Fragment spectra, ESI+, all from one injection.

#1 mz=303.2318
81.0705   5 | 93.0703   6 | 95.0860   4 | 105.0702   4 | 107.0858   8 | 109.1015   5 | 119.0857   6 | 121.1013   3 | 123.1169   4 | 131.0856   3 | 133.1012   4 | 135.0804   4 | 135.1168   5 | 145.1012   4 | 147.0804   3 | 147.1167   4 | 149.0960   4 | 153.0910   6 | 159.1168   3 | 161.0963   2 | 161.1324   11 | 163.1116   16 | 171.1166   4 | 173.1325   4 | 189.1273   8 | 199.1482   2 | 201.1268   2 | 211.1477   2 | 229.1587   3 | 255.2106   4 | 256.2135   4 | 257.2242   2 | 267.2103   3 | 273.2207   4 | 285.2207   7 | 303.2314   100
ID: Ion formula C20H31O2+; adduct and structure open. Retention time: 6.0 min.
Peak assignments: 81.0705 C6H9+ | 93.0703 C7H9+ | 95.0860 C7H11+ | 105.0702 C8H9+ (C12H22O2 lost) | 107.0858 C8H11+ (C12H20O2 lost) | 109.1015 C8H13+ (C12H18O2 lost) | 119.0857 C9H11+ (C11H20O2 lost) | 121.1013 C9H13+ (C11H18O2 lost) | 123.1169 C9H15+ (C11H16O2 lost) | 131.0856 C10H11+ (C10H20O2 lost) | 133.1012 C10H13+ (C10H18O2 lost) | 135.0804 C9H11O+ (C11H20O lost) | 135.1168 C10H15+ (C10H16O2 lost) | 145.1012 C11H13+ (C9H18O2 lost) | 147.0804 C10H11O+ (C10H20O lost) | 147.1167 C11H15+ (C9H16O2 lost) | 149.0960 C10H13O+ (C10H18O lost) | 153.0910 C9H13O2+ (C11H18 lost) | 159.1168 C12H15+ (C8H16O2 lost) | 161.0963 C11H13O+ (C9H18O lost) | 161.1324 C12H17+ (C8H14O2 lost) | 163.1116 C11H15O+ (C9H16O lost) | 171.1166 C13H15+ (C7H16O2 lost) | 173.1325 C13H17+ (C7H14O2 lost) | 189.1273 C13H17O+ (C7H14O lost) | 199.1482 C15H19+ (C5H12O2 lost) | 201.1268 C14H17O+ (C6H14O lost) | 229.1587 C16H21O+ (C4H10O lost) | 255.2106 C19H27+ (CH4O2 lost) | 267.2103 C20H27+ (2 H2O lost) | 273.2207 C19H29O+ (CH2O lost) | 303.2314 C20H31O2+ precursor

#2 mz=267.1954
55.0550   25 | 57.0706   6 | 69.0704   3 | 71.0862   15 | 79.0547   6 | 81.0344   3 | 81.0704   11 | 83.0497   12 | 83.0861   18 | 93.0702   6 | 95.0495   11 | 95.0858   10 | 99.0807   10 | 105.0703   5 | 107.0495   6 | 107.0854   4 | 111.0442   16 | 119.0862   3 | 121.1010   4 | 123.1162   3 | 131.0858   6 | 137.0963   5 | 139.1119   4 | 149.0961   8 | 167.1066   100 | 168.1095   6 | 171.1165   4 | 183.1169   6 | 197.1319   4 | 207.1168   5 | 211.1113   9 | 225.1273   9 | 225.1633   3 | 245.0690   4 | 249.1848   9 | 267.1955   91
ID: Ion formula C16H27O3+; adduct and structure open. Retention time: 6.4 min.
Peak assignments: 55.0550 C4H7+ | 57.0706 C4H9+ | 71.0862 C5H11+ (C11H16O3 lost) | 79.0547 C6H7+ (C10H20O3 lost) | 81.0704 C6H9+ (C10H18O3 lost) | 83.0497 C5H7O+ (C11H20O2 lost) | 83.0861 C6H11+ (C10H16O3 lost) | 93.0702 C7H9+ (C9H18O3 lost) | 95.0495 C6H7O+ (C10H20O2 lost) | 95.0858 C7H11+ (C9H16O3 lost) | 99.0807 C6H11O+ (C10H16O2 lost) | 105.0703 C8H9+ (C8H18O3 lost) | 107.0495 C7H7O+ (C9H20O2 lost) | 107.0854 C8H11+ (C8H16O3 lost) | 111.0442 C6H7O2+ (C10H20O lost) | 131.0858 C10H11+ (C6H16O3 lost) | 137.0963 C9H13O+ (C7H14O2 lost) | 139.1119 C9H15O+ (C7H12O2 lost) | 149.0961 C10H13O+ (C6H14O2 lost) | 167.1066 C10H15O2+ (C6H12O lost) | 171.1165 C13H15+ (C3H12O3 lost) | 183.1169 C14H15+ (C2H12O3 lost) | 249.1848 C16H25O2+ (H2O lost) | 267.1955 C16H27O3+ precursor

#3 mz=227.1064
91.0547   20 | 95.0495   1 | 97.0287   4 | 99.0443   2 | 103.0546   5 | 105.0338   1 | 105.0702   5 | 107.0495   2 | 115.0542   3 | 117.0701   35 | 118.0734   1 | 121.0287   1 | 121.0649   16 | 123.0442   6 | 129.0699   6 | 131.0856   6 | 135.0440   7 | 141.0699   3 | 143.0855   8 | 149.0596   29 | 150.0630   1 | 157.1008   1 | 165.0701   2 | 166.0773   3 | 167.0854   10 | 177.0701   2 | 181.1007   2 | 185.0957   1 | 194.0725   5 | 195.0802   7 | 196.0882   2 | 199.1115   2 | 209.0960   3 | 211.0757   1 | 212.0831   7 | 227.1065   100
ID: Ion formula C15H15O2+; adduct and structure open. May be an in-source fragment. Retention time: 5.5 min.
Peak assignments: 91.0547 C7H7+ (C8H8O2 lost) | 97.0287 C5H5O2+ (C10H10 lost) | 99.0443 C5H7O2+ (C10H8 lost) | 103.0546 C8H7+ (C7H8O2 lost) | 105.0702 C8H9+ (C7H6O2 lost) | 107.0495 C7H7O+ (C8H8O lost) | 115.0542 C9H7+ (C6H8O2 lost) | 117.0701 C9H9+ (C6H6O2 lost) | 121.0649 C8H9O+ (C7H6O lost) | 123.0442 C7H7O2+ (C8H8 lost) | 129.0699 C10H9+ (C5H6O2 lost) | 131.0856 C10H11+ (C5H4O2 lost) | 135.0440 C8H7O2+ (C7H8 lost) | 141.0699 C11H9+ (C4H6O2 lost) | 143.0855 C11H11+ (C4H4O2 lost) | 149.0596 C9H9O2+ (C6H6 lost) | 165.0701 C13H9+ (C2H6O2 lost) | 167.0854 C13H11+ (C2H4O2 lost) | 177.0701 C14H9+ (CH6O2 lost) | 181.1007 C14H13+ (CH2O2 lost) | 194.0725 C14H10O+• | 195.0802 C14H11O+ (CH4O lost) | 199.1115 C14H15O+ (CO lost) | 209.0960 C15H13O+ (H2O lost) | 212.0831 C14H12O2+• | 227.1065 C15H15O2+ precursor

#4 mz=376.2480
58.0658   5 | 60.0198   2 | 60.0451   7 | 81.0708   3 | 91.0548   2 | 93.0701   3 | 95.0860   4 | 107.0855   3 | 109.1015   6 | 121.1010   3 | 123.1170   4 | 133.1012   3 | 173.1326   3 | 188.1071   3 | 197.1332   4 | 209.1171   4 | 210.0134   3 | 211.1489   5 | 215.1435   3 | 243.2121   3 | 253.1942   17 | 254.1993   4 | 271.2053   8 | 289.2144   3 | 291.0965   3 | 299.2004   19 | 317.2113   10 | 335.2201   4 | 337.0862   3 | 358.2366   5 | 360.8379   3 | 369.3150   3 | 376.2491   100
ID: Ion formula C22H34NO4+; adduct and structure open. Retention time: 5.8 min.
Peak assignments: 58.0658 C3H8N+ | 60.0451 C2H6NO+ | 81.0708 C6H9+ | 91.0548 C7H7+ | 93.0701 C7H9+ | 95.0860 C7H11+ | 107.0855 C8H11+ | 109.1015 C8H13+ | 121.1010 C9H13+ | 123.1170 C9H15+ | 133.1012 C10H13+ | 173.1326 C13H17+ | 188.1071 C12H14NO+ (C10H20O3 lost) | 197.1332 C15H17+ (C7H17NO4 lost) | 209.1171 C12H17O3+ (C10H17NO lost) | 211.1489 C16H19+ (C6H15NO4 lost) | 215.1435 C15H19O+ (C7H15NO3 lost) | 243.2121 C18H27+ (C4H7NO4 lost) | 271.2053 C19H27O+ (C3H7NO3 lost) | 299.2004 C20H27O2+ (C2H7NO2 lost) | 317.2113 C20H29O3+ (C2H5NO lost) | 376.2491 C22H34NO4+ precursor

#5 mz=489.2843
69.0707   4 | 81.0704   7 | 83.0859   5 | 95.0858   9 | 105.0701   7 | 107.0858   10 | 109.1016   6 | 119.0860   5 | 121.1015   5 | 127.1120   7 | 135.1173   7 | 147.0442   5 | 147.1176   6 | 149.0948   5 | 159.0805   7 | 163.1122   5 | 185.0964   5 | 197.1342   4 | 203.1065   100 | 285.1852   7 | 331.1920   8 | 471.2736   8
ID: Ion formula C28H41O7+; adduct and structure open. Retention time: 5.7 min.
Peak assignments: 81.0704 C6H9+ | 83.0859 C6H11+ | 95.0858 C7H11+ | 105.0701 C8H9+ | 107.0858 C8H11+ | 109.1016 C8H13+ | 119.0860 C9H11+ | 121.1015 C9H13+ | 127.1120 C8H15O+ | 135.1173 C10H15+ | 147.0442 C9H7O2+ | 147.1176 C11H15+ | 159.0805 C11H11O+ | 163.1122 C11H15O+ | 185.0964 C13H13O+ | 203.1065 C13H15O2+ | 285.1852 C19H25O2+ | 471.2736 C28H39O6+ (H2O lost)

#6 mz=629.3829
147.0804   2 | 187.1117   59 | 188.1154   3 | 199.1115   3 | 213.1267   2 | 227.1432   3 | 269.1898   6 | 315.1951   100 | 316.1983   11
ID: Ion formula C40H53O6+; adduct and structure open. Class: Prenol lipids. Retention time: 6.0 min.
Peak assignments: 187.1117 C13H15O+ | 269.1898 C19H25O+ | 315.1951 C20H27O3+

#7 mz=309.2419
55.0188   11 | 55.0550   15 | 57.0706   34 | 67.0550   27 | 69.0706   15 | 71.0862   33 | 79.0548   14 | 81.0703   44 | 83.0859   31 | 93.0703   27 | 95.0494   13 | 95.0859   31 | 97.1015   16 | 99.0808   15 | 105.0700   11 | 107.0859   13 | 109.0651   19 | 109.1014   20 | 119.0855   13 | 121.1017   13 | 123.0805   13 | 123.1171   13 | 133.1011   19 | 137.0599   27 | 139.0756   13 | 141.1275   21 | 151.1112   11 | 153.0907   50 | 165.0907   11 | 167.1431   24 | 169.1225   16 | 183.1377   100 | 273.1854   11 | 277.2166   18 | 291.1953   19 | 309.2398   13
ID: Ion formula C19H33O3+; adduct and structure open. Retention time: 6.5 min.
Peak assignments: 55.0188 C3H3O+ | 55.0550 C4H7+ | 57.0706 C4H9+ | 67.0550 C5H7+ | 69.0706 C5H9+ | 71.0862 C5H11+ | 79.0548 C6H7+ | 81.0703 C6H9+ | 83.0859 C6H11+ | 93.0703 C7H9+ | 95.0494 C6H7O+ | 95.0859 C7H11+ | 97.1015 C7H13+ | 99.0808 C6H11O+ | 105.0700 C8H9+ | 107.0859 C8H11+ | 109.0651 C7H9O+ | 109.1014 C8H13+ | 119.0855 C9H11+ (C10H22O3 lost) | 121.1017 C9H13+ (C10H20O3 lost) | 123.0805 C8H11O+ (C11H22O2 lost) | 123.1171 C9H15+ (C10H18O3 lost) | 133.1011 C10H13+ (C9H20O3 lost) | 137.0599 C8H9O2+ (C11H24O lost) | 139.0756 C8H11O2+ (C11H22O lost) | 141.1275 C9H17O+ (C10H16O2 lost) | 151.1112 C10H15O+ (C9H18O2 lost) | 153.0907 C9H13O2+ (C10H20O lost) | 165.0907 C10H13O2+ (C9H20O lost) | 167.1431 C11H19O+ (C8H14O2 lost) | 169.1225 C10H17O2+ (C9H16O lost) | 183.1377 C11H19O2+ (C8H14O lost) | 277.2166 C18H29O2+ (CH4O lost) | 309.2398 C19H33O3+ precursor

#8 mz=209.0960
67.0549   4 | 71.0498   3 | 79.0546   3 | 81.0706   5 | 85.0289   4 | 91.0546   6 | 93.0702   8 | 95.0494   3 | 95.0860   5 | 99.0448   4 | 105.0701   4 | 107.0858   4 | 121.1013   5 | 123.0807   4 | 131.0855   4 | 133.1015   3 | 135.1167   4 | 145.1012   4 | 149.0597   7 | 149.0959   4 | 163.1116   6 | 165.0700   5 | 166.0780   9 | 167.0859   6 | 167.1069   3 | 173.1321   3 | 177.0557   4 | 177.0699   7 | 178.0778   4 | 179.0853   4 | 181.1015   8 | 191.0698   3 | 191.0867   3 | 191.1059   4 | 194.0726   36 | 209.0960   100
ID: Ion formula C15H13O+; adduct and structure open. Retention time: 5.5 min.
Peak assignments: 67.0549 C5H7+ (C10H6O lost) | 71.0498 C4H7O+ (C11H6 lost) | 79.0546 C6H7+ (C9H6O lost) | 91.0546 C7H7+ (C8H6O lost) | 93.0702 C7H9+ (C8H4O lost) | 95.0494 C6H7O+ (C9H6 lost) | 105.0701 C8H9+ (C7H4O lost) | 165.0700 C13H9+ (C2H4O lost) | 166.0780 C13H10+• | 167.0859 C13H11+ (C2H2O lost) | 177.0699 C14H9+ (CH4O lost) | 178.0778 C14H10+• | 179.0853 C14H11+ (CH2O lost) | 181.1015 C14H13+ (CO lost) | 191.0867 C15H11+ (H2O lost) | 194.0726 C14H10O+• | 209.0960 C15H13O+ precursor

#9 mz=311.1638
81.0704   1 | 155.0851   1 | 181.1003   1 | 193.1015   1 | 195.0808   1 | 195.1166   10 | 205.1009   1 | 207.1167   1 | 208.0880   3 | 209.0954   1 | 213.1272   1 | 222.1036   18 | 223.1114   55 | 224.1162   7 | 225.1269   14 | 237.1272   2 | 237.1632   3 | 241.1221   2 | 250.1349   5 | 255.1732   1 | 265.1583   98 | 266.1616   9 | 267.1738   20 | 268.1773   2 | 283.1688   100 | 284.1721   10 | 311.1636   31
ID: Ion formula C20H23O3+; adduct and structure open. Retention time: 6.3 min.
Peak assignments: 195.1166 C15H15+ (C5H8O3 lost) | 222.1036 C16H14O+• | 223.1114 C16H15O+ (C4H8O2 lost) | 225.1269 C16H17O+ (C4H6O2 lost) | 265.1583 C19H21O+ (CH2O2 lost) | 267.1738 C19H23O+ (CO2 lost) | 283.1688 C19H23O2+ (CO lost) | 311.1636 C20H23O3+ precursor

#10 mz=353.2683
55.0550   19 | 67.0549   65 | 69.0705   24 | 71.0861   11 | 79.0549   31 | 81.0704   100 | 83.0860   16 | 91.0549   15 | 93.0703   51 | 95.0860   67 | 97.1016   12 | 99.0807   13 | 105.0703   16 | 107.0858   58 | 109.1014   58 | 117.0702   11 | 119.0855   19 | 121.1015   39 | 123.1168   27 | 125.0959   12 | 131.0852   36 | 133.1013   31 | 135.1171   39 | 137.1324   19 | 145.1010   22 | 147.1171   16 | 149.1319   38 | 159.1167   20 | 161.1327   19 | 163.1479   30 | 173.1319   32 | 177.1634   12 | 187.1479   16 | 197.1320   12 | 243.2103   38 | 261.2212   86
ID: Lipid MG 18:3 (C21H36O4, [M+H]+); chains and positions are not fixed. Retention time: 5.8 min.
Peak assignments: 55.0550 C4H7+ | 67.0549 C5H7+ | 69.0705 C5H9+ | 71.0861 C5H11+ | 79.0549 C6H7+ | 81.0704 C6H9+ | 83.0860 C6H11+ | 91.0549 C7H7+ | 93.0703 C7H9+ | 95.0860 C7H11+ | 97.1016 C7H13+ | 99.0807 C6H11O+ | 105.0703 C8H9+ | 107.0858 C8H11+ | 109.1014 C8H13+ | 117.0702 C9H9+ | 119.0855 C9H11+ | 121.1015 C9H13+ | 123.1168 C9H15+ | 125.0959 C8H13O+ | 131.0852 C10H11+ | 133.1013 C10H13+ | 135.1171 C10H15+ | 137.1324 C10H17+ | 145.1010 C11H13+ | 147.1171 C11H15+ | 149.1319 C11H17+ | 159.1167 C12H15+ (C9H22O4 lost) | 161.1327 C12H17+ (C9H20O4 lost) | 163.1479 C12H19+ (C9H18O4 lost) | 173.1319 C13H17+ (C8H20O4 lost) | 177.1634 C13H21+ (C8H16O4 lost) | 187.1479 C14H19+ (C7H18O4 lost) | 243.2103 C18H27+ (C3H10O4 lost) | 261.2212 C18H29O+ (C3H8O3 lost)

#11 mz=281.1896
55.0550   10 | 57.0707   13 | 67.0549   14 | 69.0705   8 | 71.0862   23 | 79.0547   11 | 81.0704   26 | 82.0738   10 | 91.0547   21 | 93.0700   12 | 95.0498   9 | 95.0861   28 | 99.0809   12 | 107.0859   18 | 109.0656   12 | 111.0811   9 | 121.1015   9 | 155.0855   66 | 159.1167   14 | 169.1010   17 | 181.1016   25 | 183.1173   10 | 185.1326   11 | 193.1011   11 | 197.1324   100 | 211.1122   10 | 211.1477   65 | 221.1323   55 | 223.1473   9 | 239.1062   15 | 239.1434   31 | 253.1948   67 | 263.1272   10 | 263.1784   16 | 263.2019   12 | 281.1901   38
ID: Ion formula C20H25O+; adduct and structure open. Class: Prenol lipids. Retention time: 5.7 min.
Peak assignments: 55.0550 C4H7+ | 57.0707 C4H9+ | 67.0549 C5H7+ | 69.0705 C5H9+ | 71.0862 C5H11+ | 79.0547 C6H7+ | 81.0704 C6H9+ | 91.0547 C7H7+ (C13H18O lost) | 93.0700 C7H9+ (C13H16O lost) | 95.0498 C6H7O+ (C14H18 lost) | 95.0861 C7H11+ (C13H14O lost) | 99.0809 C6H11O+ (C14H14 lost) | 107.0859 C8H11+ (C12H14O lost) | 109.0656 C7H9O+ (C13H16 lost) | 111.0811 C7H11O+ (C13H14 lost) | 121.1015 C9H13+ (C11H12O lost) | 155.0855 C12H11+ (C8H14O lost) | 159.1167 C12H15+ (C8H10O lost) | 169.1010 C13H13+ (C7H12O lost) | 181.1016 C14H13+ (C6H12O lost) | 183.1173 C14H15+ (C6H10O lost) | 185.1326 C14H17+ (C6H8O lost) | 193.1011 C15H13+ (C5H12O lost) | 197.1324 C15H17+ (C5H8O lost) | 211.1122 C15H15O+ (C5H10 lost) | 211.1477 C16H19+ (C4H6O lost) | 221.1323 C17H17+ (C3H8O lost) | 239.1434 C17H19O+ (C3H6 lost) | 253.1948 C19H25+ (CO lost) | 281.1901 C20H25O+ precursor

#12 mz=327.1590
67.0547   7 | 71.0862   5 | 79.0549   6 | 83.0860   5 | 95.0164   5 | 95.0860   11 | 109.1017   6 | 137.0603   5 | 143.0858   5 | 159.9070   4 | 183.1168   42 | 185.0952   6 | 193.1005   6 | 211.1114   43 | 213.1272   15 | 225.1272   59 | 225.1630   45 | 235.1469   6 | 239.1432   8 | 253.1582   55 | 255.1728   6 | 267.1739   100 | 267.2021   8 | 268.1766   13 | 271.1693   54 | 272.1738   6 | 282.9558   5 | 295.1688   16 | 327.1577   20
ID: Ion formula C20H23O4+; adduct and structure open. Retention time: 6.6 min.
Peak assignments: 67.0547 C5H7+ | 71.0862 C5H11+ | 79.0549 C6H7+ | 83.0860 C6H11+ | 95.0860 C7H11+ | 109.1017 C8H13+ | 137.0603 C8H9O2+ (C12H14O2 lost) | 143.0858 C11H11+ (C9H12O4 lost) | 183.1168 C14H15+ (C6H8O4 lost) | 193.1005 C15H13+ (C5H10O4 lost) | 211.1114 C15H15O+ (C5H8O3 lost) | 213.1272 C15H17O+ (C5H6O3 lost) | 225.1272 C16H17O+ (C4H6O3 lost) | 239.1432 C17H19O+ (C3H4O3 lost) | 253.1582 C18H21O+ (C2H2O3 lost) | 271.1693 C18H23O2+ (C2O2 lost) | 327.1577 C20H23O4+ precursor

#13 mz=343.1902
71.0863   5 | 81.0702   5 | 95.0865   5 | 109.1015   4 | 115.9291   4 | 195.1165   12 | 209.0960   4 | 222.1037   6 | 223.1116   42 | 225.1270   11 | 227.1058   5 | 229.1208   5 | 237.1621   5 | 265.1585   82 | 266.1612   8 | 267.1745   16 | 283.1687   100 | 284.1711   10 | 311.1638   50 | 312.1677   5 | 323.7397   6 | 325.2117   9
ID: Ion formula C21H27O4+; adduct and structure open. Retention time: 6.6 min.
Peak assignments: 71.0863 C5H11+ | 81.0702 C6H9+ | 95.0865 C7H11+ | 109.1015 C8H13+ | 195.1165 C15H15+ (C6H12O4 lost) | 209.0960 C15H13O+ (C6H14O3 lost) | 223.1116 C16H15O+ (C5H12O3 lost) | 225.1270 C16H17O+ (C5H10O3 lost) | 265.1585 C19H21O+ (C2H6O3 lost) | 267.1745 C19H23O+ (C2H4O3 lost) | 283.1687 C19H23O2+ (C2H4O2 lost) | 311.1638 C20H23O3+ (CH4O lost)

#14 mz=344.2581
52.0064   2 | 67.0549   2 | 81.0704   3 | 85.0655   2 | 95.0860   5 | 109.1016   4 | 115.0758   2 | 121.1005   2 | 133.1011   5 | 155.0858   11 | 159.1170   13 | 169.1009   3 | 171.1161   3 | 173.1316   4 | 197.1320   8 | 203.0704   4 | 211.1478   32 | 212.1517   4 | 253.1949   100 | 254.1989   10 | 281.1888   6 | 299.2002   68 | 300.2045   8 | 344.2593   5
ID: Ion formula C22H34NO2+; adduct and structure open. Class: Prenol lipids. Retention time: 5.9 min.
Peak assignments: 95.0860 C7H11+ | 133.1011 C10H13+ | 155.0858 C12H11+ (C10H23NO2 lost) | 159.1170 C12H15+ (C10H19NO2 lost) | 197.1320 C15H17+ (C7H17NO2 lost) | 211.1478 C16H19+ (C6H15NO2 lost) | 253.1949 C19H25+ (C3H9NO2 lost) | 299.2002 C20H27O2+ (C2H7N lost) | 344.2593 C22H34NO2+ precursor

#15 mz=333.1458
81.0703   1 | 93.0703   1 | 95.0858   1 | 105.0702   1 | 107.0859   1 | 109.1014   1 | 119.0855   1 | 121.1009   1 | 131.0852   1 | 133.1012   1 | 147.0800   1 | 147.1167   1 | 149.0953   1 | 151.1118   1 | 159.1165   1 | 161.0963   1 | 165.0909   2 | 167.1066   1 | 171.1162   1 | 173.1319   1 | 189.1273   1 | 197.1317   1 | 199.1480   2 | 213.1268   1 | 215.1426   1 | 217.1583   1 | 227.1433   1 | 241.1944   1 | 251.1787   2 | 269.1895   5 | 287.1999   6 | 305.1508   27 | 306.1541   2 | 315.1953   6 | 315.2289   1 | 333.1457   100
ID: Ion formula C20H22NaO3+; adduct and structure open. This ion alone may not settle the call. Retention time: 6.3 min.
Peak assignments: 81.0703 C6H9+ | 93.0703 C7H9+ | 95.0858 C7H11+ | 105.0702 C8H9+ | 107.0859 C8H11+ | 109.1014 C8H13+ | 119.0855 C9H11+ | 121.1009 C9H13+ | 131.0852 C10H11+ | 133.1012 C10H13+ | 147.0800 C10H11O+ (C10H11NaO2 lost) | 147.1167 C11H15+ (C9H7NaO3 lost) | 159.1165 C12H15+ (C8H7NaO3 lost) | 161.0963 C11H13O+ (C9H9NaO2 lost) | 165.0909 C10H13O2+ (C10H9NaO lost) | 167.1066 C10H15O2+ (C10H7NaO lost) | 173.1319 C13H17+ (C7H5NaO3 lost) | 199.1480 C15H19+ (C5H3NaO3 lost) | 305.1508 C19H22NaO2+ (CO lost) | 333.1457 C20H22NaO3+ precursor

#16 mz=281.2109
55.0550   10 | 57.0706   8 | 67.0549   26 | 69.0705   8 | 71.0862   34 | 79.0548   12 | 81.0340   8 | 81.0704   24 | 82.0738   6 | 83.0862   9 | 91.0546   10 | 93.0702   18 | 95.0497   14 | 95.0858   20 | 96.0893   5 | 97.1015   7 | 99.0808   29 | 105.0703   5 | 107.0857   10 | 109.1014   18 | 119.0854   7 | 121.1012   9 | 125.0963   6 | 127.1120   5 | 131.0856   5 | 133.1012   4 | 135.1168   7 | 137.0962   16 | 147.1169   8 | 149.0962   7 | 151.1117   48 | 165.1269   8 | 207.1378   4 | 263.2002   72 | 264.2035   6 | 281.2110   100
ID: Likely formula C17H28O3 ([M+H]+, ion C17H29O3+). Retention time: 5.6 min.
Chance of each structure for C17H28O3 [M+H]+: 5-Pentyl-2-furanoctanoic acid, CCCCCc1ccc(CCCCCCCC(=O)O)o1: 0.34 | other: 0.66
Peak assignments: 55.0550 C4H7+ | 57.0706 C4H9+ | 67.0549 C5H7+ | 69.0705 C5H9+ | 71.0862 C5H11+ | 79.0548 C6H7+ | 81.0340 C5H5O+ | 81.0704 C6H9+ | 83.0862 C6H11+ (C11H18O3 lost) | 91.0546 C7H7+ (C10H22O3 lost) | 93.0702 C7H9+ (C10H20O3 lost) | 95.0497 C6H7O+ (C11H22O2 lost) | 95.0858 C7H11+ (C10H18O3 lost) | 97.1015 C7H13+ (C10H16O3 lost) | 99.0808 C6H11O+ (C11H18O2 lost) | 105.0703 C8H9+ (C9H20O3 lost) | 107.0857 C8H11+ (C9H18O3 lost) | 109.1014 C8H13+ (C9H16O3 lost) | 119.0854 C9H11+ (C8H18O3 lost) | 121.1012 C9H13+ (C8H16O3 lost) | 125.0963 C8H13O+ (C9H16O2 lost) | 127.1120 C8H15O+ (C9H14O2 lost) | 131.0856 C10H11+ (C7H18O3 lost) | 133.1012 C10H13+ (C7H16O3 lost) | 135.1168 C10H15+ (C7H14O3 lost) | 137.0962 C9H13O+ (C8H16O2 lost) | 147.1169 C11H15+ (C6H14O3 lost) | 149.0962 C10H13O+ (C7H16O2 lost) | 151.1117 C10H15O+ (C7H14O2 lost) | 165.1269 C11H17O+ (C6H12O2 lost) | 207.1378 C13H19O2+ (C4H10O lost) | 263.2002 C17H27O2+ (H2O lost) | 281.2110 C17H29O3+ precursor

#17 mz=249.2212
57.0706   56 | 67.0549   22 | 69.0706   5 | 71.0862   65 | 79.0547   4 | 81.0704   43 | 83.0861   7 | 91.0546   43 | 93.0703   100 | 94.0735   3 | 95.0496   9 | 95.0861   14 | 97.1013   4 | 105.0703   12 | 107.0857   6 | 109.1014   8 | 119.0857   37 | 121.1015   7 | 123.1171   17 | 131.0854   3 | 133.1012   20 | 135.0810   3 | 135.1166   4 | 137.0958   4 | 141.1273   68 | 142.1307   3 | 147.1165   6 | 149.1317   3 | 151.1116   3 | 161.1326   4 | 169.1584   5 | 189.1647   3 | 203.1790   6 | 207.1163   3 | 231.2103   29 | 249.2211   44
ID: Ion formula C17H29O+; adduct and structure open. Retention time: 5.8 min.
Peak assignments: 57.0706 C4H9+ (C13H20O lost) | 67.0549 C5H7+ (C12H22O lost) | 69.0706 C5H9+ (C12H20O lost) | 71.0862 C5H11+ (C12H18O lost) | 81.0704 C6H9+ (C11H20O lost) | 83.0861 C6H11+ (C11H18O lost) | 91.0546 C7H7+ (C10H22O lost) | 93.0703 C7H9+ (C10H20O lost) | 95.0496 C6H7O+ (C11H22 lost) | 95.0861 C7H11+ (C10H18O lost) | 105.0703 C8H9+ (C9H20O lost) | 107.0857 C8H11+ (C9H18O lost) | 109.1014 C8H13+ (C9H16O lost) | 119.0857 C9H11+ (C8H18O lost) | 121.1015 C9H13+ (C8H16O lost) | 123.1171 C9H15+ (C8H14O lost) | 133.1012 C10H13+ (C7H16O lost) | 135.1166 C10H15+ (C7H14O lost) | 141.1273 C9H17O+ (C8H12 lost) | 147.1165 C11H15+ (C6H14O lost) | 169.1584 C11H21O+ (C6H8 lost) | 203.1790 C15H23+ (C2H6O lost) | 231.2103 C17H27+ (H2O lost) | 249.2211 C17H29O+ precursor

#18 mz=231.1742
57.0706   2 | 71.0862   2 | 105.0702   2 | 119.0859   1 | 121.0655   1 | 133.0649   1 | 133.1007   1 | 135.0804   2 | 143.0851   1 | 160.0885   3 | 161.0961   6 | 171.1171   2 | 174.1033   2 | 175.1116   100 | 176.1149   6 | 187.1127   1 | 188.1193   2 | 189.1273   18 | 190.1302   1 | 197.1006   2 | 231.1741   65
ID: Ion formula C16H23O+; adduct and structure open. Retention time: 6.1 min.
Peak assignments: 161.0961 C11H13O+ (C5H10 lost) | 175.1116 C12H15O+ (C4H8 lost) | 189.1273 C13H17O+ (C3H6 lost) | 231.1741 C16H23O+ precursor

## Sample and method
MS platform: Q Exactive
Run type: blank
Method: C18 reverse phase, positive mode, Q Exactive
Dataset: ONR Primary - Stool and Plasma
Repository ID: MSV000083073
